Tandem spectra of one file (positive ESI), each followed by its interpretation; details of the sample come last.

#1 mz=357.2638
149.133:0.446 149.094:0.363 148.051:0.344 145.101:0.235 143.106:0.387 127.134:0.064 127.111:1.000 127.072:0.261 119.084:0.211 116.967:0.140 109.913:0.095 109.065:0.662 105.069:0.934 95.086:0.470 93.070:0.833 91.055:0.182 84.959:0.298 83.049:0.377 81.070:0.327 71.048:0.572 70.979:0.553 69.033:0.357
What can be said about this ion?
The ion is C20H37O5+. Confidence 0.92. RT = 6.7 min.
Fragment ions: 149.133 C11H17+; 148.051 C9H8O2+•; 145.101 C11H13+; 143.106 C8H15O2+; 127.111 C8H15O+; 109.065 C7H9O+; 105.069 C8H9+; 95.086 C7H11+; 93.070 C7H9+; 83.049 C5H7O+; 81.070 C6H9+; 69.033 C4H5O+

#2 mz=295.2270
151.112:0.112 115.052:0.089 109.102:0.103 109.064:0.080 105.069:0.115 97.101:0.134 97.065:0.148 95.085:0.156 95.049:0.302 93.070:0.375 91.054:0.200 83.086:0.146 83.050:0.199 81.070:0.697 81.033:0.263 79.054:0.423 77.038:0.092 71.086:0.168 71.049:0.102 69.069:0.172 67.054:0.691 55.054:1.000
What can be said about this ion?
C18H31O3+; most likely C18H30O3 as [M+H]+. No structure assigned. Confidence 0.72. RT = 6.5 min.
Fragment ions: 151.112 C10H15O+; 109.102 C8H13+; 109.064 C7H9O+; 105.069 C8H9+; 97.101 C7H13+; 97.065 C6H9O+; 95.085 C7H11+; 95.049 C6H7O+; 93.070 C7H9+; 91.054 C7H7+; 83.086 C6H11+; 83.050 C5H7O+; 81.070 C6H9+; 81.033 C5H5O+; 79.054 C6H7+; 77.038 C6H5+; 71.086 C5H11+; 71.049 C4H7O+; 69.069 C5H9+; 67.054 C5H7+; 55.054 C4H7+

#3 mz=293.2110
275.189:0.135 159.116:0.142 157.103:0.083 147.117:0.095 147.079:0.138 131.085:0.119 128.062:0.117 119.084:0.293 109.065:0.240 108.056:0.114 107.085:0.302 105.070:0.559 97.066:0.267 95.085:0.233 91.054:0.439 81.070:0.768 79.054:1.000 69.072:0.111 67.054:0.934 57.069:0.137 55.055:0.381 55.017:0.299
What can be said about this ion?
The ion is C18H29O3+. Confidence 1.00. RT = 6.1 min.
Fragment ions: 159.116 C12H15+; 147.117 C11H15+; 131.085 C10H11+; 128.062 C10H8+•; 109.065 C7H9O+; 108.056 C7H8O+•; 107.085 C8H11+; 105.070 C8H9+; 95.085 C7H11+; 91.054 C7H7+; 81.070 C6H9+; 79.054 C6H7+; 67.054 C5H7+; 57.069 C4H9+; 55.055 C4H7+; 55.017 C3H3O+

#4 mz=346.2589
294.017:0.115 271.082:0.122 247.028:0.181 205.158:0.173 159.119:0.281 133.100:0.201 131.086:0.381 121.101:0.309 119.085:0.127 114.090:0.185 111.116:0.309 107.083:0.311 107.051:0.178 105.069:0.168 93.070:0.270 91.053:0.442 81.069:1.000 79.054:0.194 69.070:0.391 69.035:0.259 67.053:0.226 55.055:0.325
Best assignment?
The ion is C18H36NO5+. Confidence 0.96. RT = 6.2 min.
Fragment ions: 131.086 C10H11+; 121.101 C9H13+; 119.085 C9H11+; 111.116 C8H15+; 93.070 C7H9+; 81.069 C6H9+; 79.054 C6H7+; 69.070 C5H9+; 55.055 C4H7+

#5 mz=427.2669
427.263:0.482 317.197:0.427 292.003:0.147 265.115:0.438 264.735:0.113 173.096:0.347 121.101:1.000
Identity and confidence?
No annotation. RT = 6.6 min

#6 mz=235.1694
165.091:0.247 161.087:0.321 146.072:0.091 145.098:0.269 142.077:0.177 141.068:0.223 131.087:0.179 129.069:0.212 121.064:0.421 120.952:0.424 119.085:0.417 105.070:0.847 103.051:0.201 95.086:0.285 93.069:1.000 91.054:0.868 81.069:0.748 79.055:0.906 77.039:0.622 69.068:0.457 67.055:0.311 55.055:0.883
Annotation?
C15H23O2+; most likely C15H22O2 as [M+H]+. No structure assigned. Confidence 0.94. RT = 6.2 min.
Fragment ions: 165.091 C10H13O2+ loss of C5H10; 129.069 C10H9+; 121.064 C8H9O+; 119.085 C9H11+; 105.070 C8H9+; 95.086 C7H11+; 93.069 C7H9+; 91.054 C7H7+; 81.069 C6H9+; 79.055 C6H7+; 77.039 C6H5+; 67.055 C5H7+; 55.055 C4H7+

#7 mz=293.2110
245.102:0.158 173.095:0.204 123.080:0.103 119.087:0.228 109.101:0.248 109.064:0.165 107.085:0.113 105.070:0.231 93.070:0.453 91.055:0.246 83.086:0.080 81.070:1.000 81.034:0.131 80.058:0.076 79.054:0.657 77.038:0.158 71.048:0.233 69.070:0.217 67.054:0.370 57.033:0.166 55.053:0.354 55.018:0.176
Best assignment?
The ion is C18H29O3+. Confidence 1.00. RT = 6.0 min.
Fragment ions: 123.080 C8H11O+; 109.101 C8H13+; 107.085 C8H11+; 105.070 C8H9+; 93.070 C7H9+; 83.086 C6H11+; 81.070 C6H9+; 81.034 C5H5O+; 79.054 C6H7+; 77.038 C6H5+; 69.070 C5H9+; 67.054 C5H7+; 57.033 C3H5O+; 55.053 C4H7+; 55.018 C3H3O+

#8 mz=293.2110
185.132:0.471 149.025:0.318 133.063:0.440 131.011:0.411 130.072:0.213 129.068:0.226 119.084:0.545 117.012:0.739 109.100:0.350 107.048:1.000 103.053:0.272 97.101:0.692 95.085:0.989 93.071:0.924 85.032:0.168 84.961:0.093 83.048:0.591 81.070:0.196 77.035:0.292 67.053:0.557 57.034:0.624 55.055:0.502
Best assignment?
The ion is C18H29O3+. Confidence 0.95. RT = 6.2 min.
Fragment ions: 109.100 C8H13+; 107.048 C7H7O+; 97.101 C7H13+; 95.085 C7H11+; 83.048 C5H7O+; 81.070 C6H9+; 67.053 C5H7+; 57.034 C3H5O+; 55.055 C4H7+

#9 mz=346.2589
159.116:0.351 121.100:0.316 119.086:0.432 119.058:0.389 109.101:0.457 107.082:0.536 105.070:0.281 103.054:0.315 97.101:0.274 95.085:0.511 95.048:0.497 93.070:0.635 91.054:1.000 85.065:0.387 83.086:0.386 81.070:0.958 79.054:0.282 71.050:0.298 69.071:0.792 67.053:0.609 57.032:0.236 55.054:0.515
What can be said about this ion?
The ion is C18H36NO5+. Confidence 1.00. RT = 6.1 min.
Fragment ions: 159.116 C12H15+; 121.100 C9H13+; 119.086 C9H11+; 109.101 C8H13+; 105.070 C8H9+; 103.054 C8H7+; 97.101 C7H13+; 95.085 C7H11+; 95.048 C6H7O+; 93.070 C7H9+; 91.054 C7H7+; 85.065 C5H9O+; 83.086 C6H11+; 81.070 C6H9+; 79.054 C6H7+; 71.050 C4H7O+; 69.071 C5H9+; 55.054 C4H7+

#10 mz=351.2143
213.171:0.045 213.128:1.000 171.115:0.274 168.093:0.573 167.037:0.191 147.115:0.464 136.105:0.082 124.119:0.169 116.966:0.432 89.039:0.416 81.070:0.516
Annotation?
The ion is C18H32NaO5+. This ion alone may not settle the call. Confidence 0.96. RT = 6.0 min.
Fragment ions: 213.128 C15H17O+; 168.093 C13H12+•; 89.039 C7H5+; 81.070 C6H9+

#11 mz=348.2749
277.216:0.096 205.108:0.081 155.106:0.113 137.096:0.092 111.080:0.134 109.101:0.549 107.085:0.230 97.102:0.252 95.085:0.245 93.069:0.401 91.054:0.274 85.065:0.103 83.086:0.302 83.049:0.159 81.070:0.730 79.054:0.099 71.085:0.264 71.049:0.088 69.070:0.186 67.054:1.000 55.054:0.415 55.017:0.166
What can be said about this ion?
C18H38NO5+; most likely C18H34O5 as [M+NH4]+. No structure assigned. Confidence 0.92. RT = 6.5 min.
Fragment ions: 277.216 C18H29O2+ loss of H9NO3; 155.106 C9H15O2+; 137.096 C9H13O+; 111.080 C7H11O+; 109.101 C8H13+; 107.085 C8H11+; 97.102 C7H13+; 95.085 C7H11+; 93.069 C7H9+; 91.054 C7H7+; 85.065 C5H9O+; 83.086 C6H11+; 83.049 C5H7O+; 81.070 C6H9+; 79.054 C6H7+; 71.085 C5H11+; 71.049 C4H7O+; 69.070 C5H9+; 67.054 C5H7+; 55.054 C4H7+; 55.017 C3H3O+

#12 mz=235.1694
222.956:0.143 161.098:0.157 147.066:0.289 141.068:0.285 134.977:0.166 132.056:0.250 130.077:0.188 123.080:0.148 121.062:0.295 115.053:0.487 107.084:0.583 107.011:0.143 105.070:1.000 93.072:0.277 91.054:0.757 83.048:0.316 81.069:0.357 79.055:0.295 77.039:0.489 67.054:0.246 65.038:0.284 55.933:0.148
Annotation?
The ion is C15H23O2+. Confidence 1.00. RT = 6.1 min.
Fragment ions: 132.056 C9H8O+•; 123.080 C8H11O+; 115.053 C9H7+; 105.070 C8H9+; 91.054 C7H7+; 81.069 C6H9+; 79.055 C6H7+; 77.039 C6H5+; 67.054 C5H7+; 65.038 C5H5+
Chance of each structure for C15H22O2 [M+H]+: Polygodial, CC1(C)CCCC2(C)C(C=O)C(C=O)=CCC12 0.24; CC1CCC2C(C(=O)O)=CC3CC(C)(C)CC132 0.04; not listed 0.72

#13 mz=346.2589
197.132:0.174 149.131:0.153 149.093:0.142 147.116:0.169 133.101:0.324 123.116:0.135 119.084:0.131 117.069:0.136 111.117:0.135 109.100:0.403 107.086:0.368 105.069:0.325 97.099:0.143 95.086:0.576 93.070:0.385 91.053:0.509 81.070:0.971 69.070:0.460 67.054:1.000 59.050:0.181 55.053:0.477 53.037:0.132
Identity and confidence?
C18H36NO5+; most likely C18H32O5 as [M+NH4]+. No structure assigned. Confidence 0.82. RT = 6.1 min.
Fragment ions: 147.116 C11H15+; 133.101 C10H13+; 123.116 C9H15+; 117.069 C9H9+; 111.117 C8H15+; 109.100 C8H13+; 107.086 C8H11+; 105.069 C8H9+; 95.086 C7H11+; 93.070 C7H9+; 91.053 C7H7+; 81.070 C6H9+; 69.070 C5H9+; 67.054 C5H7+; 59.050 C3H7O+; 55.053 C4H7+

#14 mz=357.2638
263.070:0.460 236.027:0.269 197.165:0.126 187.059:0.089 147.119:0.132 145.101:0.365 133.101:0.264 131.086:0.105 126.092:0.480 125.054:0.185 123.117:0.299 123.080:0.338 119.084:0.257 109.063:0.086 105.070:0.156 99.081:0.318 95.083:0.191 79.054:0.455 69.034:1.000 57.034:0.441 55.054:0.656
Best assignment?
The ion is C20H37O5+. Confidence 0.95. RT = 6.8 min.
Fragment ions: 145.101 C11H13+; 133.101 C10H13+; 131.086 C10H11+; 123.117 C9H15+; 123.080 C8H11O+; 105.070 C8H9+; 99.081 C6H11O+; 79.054 C6H7+; 69.034 C4H5O+; 57.034 C3H5O+; 55.054 C4H7+

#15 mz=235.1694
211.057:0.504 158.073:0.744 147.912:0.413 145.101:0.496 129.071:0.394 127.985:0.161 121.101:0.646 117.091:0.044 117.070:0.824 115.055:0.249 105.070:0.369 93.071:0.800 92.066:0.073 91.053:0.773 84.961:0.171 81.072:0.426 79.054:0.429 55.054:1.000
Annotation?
The ion is C15H23O2+. Confidence 1.00. RT = 6.8 min.
Fragment ions: 145.101 C11H13+ loss of C4H10O2; 129.071 C10H9+; 121.101 C9H13+; 117.091 C6H13O2+; 117.070 C9H9+; 105.070 C8H9+; 91.053 C7H7+; 79.054 C6H7+; 55.054 C4H7+

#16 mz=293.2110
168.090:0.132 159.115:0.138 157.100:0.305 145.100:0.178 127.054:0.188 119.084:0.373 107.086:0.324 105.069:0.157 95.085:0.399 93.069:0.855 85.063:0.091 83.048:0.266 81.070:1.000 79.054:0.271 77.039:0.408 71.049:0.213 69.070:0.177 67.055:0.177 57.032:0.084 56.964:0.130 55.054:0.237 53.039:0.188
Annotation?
The ion is C18H29O3+. Confidence 1.00. RT = 6.2 min.
Fragment ions: 157.100 C12H13+; 145.100 C11H13+; 127.054 C10H7+; 107.086 C8H11+; 105.069 C8H9+; 95.085 C7H11+; 93.069 C7H9+; 81.070 C6H9+; 79.054 C6H7+; 77.039 C6H5+; 71.049 C4H7O+; 69.070 C5H9+; 55.054 C4H7+; 53.039 C4H5+

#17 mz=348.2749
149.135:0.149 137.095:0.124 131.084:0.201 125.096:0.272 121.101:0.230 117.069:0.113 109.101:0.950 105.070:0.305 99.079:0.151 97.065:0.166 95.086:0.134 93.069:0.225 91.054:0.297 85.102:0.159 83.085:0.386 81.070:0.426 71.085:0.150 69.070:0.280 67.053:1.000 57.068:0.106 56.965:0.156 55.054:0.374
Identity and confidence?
C18H38NO5+; most likely C18H34O5 as [M+NH4]+. No structure assigned. Confidence 0.90. RT = 6.4 min.
Fragment ions: 137.095 C9H13O+; 125.096 C8H13O+; 121.101 C9H13+; 109.101 C8H13+; 105.070 C8H9+; 97.065 C6H9O+; 95.086 C7H11+; 93.069 C7H9+; 91.054 C7H7+; 85.102 C6H13+; 83.085 C6H11+; 81.070 C6H9+; 71.085 C5H11+; 69.070 C5H9+; 67.053 C5H7+; 55.054 C4H7+

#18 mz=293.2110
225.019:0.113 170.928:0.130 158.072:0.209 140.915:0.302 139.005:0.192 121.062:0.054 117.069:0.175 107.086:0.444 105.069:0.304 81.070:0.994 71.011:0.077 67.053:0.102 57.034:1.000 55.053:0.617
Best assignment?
The ion is C18H29O3+. Confidence 0.98. RT = 6.8 min.
Fragment ions: 158.072 C11H10O+•; 117.069 C9H9+; 107.086 C8H11+; 105.069 C8H9+; 81.070 C6H9+; 57.034 C3H5O+

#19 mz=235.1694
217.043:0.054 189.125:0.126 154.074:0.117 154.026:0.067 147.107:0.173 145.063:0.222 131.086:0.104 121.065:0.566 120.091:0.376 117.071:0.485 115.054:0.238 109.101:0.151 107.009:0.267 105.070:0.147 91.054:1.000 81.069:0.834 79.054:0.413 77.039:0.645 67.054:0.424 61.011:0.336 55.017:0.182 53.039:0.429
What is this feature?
C15H23O2+; most likely C15H22O2 as [M+H]+. No structure assigned. Confidence 0.96. RT = 6.2 min.
Fragment ions: 131.086 C10H11+; 121.065 C8H9O+; 117.071 C9H9+; 115.054 C9H7+; 109.101 C8H13+; 105.070 C8H9+; 91.054 C7H7+; 81.069 C6H9+; 79.054 C6H7+; 77.039 C6H5+; 67.054 C5H7+; 55.017 C3H3O+; 53.039 C4H5+
Chance of each structure for C15H22O2 [M+H]+: Polygodial, CC1(C)CCCC2(C)C(C=O)C(C=O)=CCC12 0.11; pentadeca-3,9,12-trien-1-yne-6,7-diol, C#CC=CCC(O)C(O)CC=CCC=CCC 0.05; 1,13-Dihydroxy-herbertene, Cc1ccc(O)c(C2(CO)CCCC2(C)C)c1 0.04; Cc1ccc(O)c(C2(C)CCCC2(C)CO)c1 0.03; not listed 0.77

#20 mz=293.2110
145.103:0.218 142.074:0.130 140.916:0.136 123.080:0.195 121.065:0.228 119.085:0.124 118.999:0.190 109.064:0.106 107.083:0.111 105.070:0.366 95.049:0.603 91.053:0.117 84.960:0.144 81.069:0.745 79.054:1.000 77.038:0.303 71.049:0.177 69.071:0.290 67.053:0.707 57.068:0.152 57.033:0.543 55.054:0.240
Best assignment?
The ion is C18H29O3+. Confidence 1.00. RT = 6.2 min.
Fragment ions: 123.080 C8H11O+; 121.065 C8H9O+; 119.085 C9H11+; 109.064 C7H9O+; 105.070 C8H9+; 95.049 C6H7O+; 79.054 C6H7+; 77.038 C6H5+; 71.049 C4H7O+; 67.053 C5H7+; 57.033 C3H5O+; 55.054 C4H7+

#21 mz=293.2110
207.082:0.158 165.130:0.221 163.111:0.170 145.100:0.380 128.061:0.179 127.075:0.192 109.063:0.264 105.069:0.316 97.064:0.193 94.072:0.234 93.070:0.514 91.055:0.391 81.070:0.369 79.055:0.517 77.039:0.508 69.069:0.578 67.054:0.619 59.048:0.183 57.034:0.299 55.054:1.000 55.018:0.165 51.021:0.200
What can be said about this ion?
The ion is C18H29O3+. Confidence 1.00. RT = 6.1 min.
Fragment ions: 163.111 C11H15O+; 145.100 C11H13+; 128.061 C10H8+•; 127.075 C7H11O2+; 97.064 C6H9O+; 93.070 C7H9+; 81.070 C6H9+; 77.039 C6H5+; 69.069 C5H9+; 67.054 C5H7+; 57.034 C3H5O+; 55.054 C4H7+; 55.018 C3H3O+

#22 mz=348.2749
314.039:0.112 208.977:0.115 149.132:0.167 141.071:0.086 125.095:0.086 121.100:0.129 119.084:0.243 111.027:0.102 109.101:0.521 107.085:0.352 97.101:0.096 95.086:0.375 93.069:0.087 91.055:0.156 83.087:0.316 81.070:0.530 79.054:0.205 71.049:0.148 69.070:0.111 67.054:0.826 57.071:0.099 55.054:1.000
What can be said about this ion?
C18H38NO5+; most likely C18H34O5 as [M+NH4]+. No structure assigned. Confidence 0.90. RT = 6.5 min.
Fragment ions: 149.132 C11H17+; 125.095 C8H13O+; 121.100 C9H13+; 109.101 C8H13+; 107.085 C8H11+; 97.101 C7H13+; 95.086 C7H11+; 93.069 C7H9+; 81.070 C6H9+; 79.054 C6H7+; 71.049 C4H7O+; 69.070 C5H9+; 67.054 C5H7+; 57.071 C4H9+; 55.054 C4H7+

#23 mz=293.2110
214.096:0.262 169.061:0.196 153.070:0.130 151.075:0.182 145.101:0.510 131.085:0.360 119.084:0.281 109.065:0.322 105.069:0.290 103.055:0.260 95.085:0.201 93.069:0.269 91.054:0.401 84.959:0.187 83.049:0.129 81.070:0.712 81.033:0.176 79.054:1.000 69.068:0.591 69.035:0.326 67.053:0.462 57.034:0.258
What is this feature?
The ion is C18H29O3+. Confidence 1.00. RT = 6.7 min.
Fragment ions: 153.070 C12H9+; 151.075 C9H11O2+; 145.101 C11H13+; 131.085 C10H11+; 109.065 C7H9O+; 105.069 C8H9+; 103.055 C8H7+; 95.085 C7H11+; 91.054 C7H7+; 83.049 C5H7O+; 81.070 C6H9+; 81.033 C5H5O+; 79.054 C6H7+; 57.034 C3H5O+

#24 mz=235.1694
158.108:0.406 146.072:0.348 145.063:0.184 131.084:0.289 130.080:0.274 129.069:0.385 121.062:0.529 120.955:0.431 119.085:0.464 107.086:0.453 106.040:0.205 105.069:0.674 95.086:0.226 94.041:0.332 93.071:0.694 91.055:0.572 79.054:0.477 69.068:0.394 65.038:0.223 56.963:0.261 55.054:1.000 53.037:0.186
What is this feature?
The ion is C15H23O2+. Confidence 1.00. RT = 6.2 min.
Fragment ions: 158.108 C12H14+•; 146.072 C10H10O+•; 119.085 C9H11+; 107.086 C8H11+; 105.069 C8H9+; 95.086 C7H11+; 94.041 C6H6O+•; 91.055 C7H7+; 79.054 C6H7+; 65.038 C5H5+; 55.054 C4H7+
Chance of each structure for C15H22O2 [M+H]+: Bakkenolide A, C=C1COC(=O)C12CC1CCCC(C)C1(C)C2 0.14; not listed 0.86

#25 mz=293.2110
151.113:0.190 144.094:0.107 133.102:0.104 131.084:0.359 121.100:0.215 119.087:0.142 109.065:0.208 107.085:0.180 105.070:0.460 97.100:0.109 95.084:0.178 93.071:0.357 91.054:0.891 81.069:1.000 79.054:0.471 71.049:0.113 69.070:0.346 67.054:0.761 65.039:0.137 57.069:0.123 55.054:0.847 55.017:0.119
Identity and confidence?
The ion is C18H29O3+. Confidence 1.00. RT = 6.1 min.
Fragment ions: 133.102 C10H13+; 121.100 C9H13+; 109.065 C7H9O+; 107.085 C8H11+; 105.070 C8H9+; 97.100 C7H13+; 95.084 C7H11+; 91.054 C7H7+; 81.069 C6H9+; 79.054 C6H7+; 71.049 C4H7O+; 69.070 C5H9+; 67.054 C5H7+; 65.039 C5H5+; 57.069 C4H9+; 55.054 C4H7+; 55.017 C3H3O+

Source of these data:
Source: Austrobuxus carunculatus
Preparation in this study: Fruit extracted with ethyl acetate; Agilent 6540 Q-TOF LC-MS/MS, DDA, positive ionisation.
Extract: ethyl acetate
Material: fruit
Method: Agilent 6540 Q-TOF, DDA, positive mode
Project: Austrobuxus carunculatus submission
Keywords: Plant, Austrobuxus, Natural Product, Picrodendraceae
